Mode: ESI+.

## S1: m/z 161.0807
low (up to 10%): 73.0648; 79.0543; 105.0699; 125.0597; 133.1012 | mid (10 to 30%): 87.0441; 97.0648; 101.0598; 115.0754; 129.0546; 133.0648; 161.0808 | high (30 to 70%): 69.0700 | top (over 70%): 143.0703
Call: Fragments: 143.0703 C7H11O3+, 129.0546 C6H9O3+, 115.0754 C6H11O2+, 101.0598 C5H9O2+, 97.0648 C6H9O+, 69.0700 C5H9+. Likely formula C7H12O4 ([M+H]+, ion C7H13O4+). RT 534 s.

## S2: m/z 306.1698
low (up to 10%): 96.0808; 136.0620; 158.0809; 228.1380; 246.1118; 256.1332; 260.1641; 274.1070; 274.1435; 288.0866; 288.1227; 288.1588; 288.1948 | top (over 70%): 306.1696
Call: Main product ions: 288.1588 C17H22NO3+, 274.1435 C16H20NO3+, 260.1641 C16H22NO2+, 256.1332 C16H18NO2+, 246.1118 C14H16NO3+, 96.0808 C6H10N+. Ion formula C17H24NO4+; adduct and structure open. RT 534 s.

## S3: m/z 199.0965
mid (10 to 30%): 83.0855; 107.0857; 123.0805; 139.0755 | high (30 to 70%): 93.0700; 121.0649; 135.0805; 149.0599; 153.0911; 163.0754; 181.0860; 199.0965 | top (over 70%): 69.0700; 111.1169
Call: No confident match or formula. RT 535 s.

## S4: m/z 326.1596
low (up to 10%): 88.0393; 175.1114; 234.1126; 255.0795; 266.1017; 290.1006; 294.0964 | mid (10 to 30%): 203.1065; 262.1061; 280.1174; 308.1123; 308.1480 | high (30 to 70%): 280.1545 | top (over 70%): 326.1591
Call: Peaks explained: 280.1545 C15H22NO4+, 280.1174 C14H18NO5+, 234.1126 C13H16NO3+, 203.1065 C13H15O2+. Ion formula C16H24NO6+; adduct and structure open. RT 536 s.

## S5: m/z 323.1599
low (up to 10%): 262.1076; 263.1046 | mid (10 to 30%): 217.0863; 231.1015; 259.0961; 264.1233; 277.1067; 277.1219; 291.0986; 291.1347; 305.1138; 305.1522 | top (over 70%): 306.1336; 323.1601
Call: Fragments: 306.1336 C16H20NO5+, 259.0961 C15H15O4+. Ion formula C16H23N2O5+; adduct and structure open. RT 539 s.

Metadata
Listed for the study as a whole: Synechococcus, environmental samples
Acquired on: Q Exactive HF
Preparation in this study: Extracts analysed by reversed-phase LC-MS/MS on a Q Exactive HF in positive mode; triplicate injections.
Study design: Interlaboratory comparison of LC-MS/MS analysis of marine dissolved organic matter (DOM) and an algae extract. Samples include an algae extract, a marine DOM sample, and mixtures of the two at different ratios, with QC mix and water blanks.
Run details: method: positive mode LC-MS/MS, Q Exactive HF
Study: DOM Interlab-LCMS 2021 - Lab24
Keywords: InterLab Study, DOM
MassIVE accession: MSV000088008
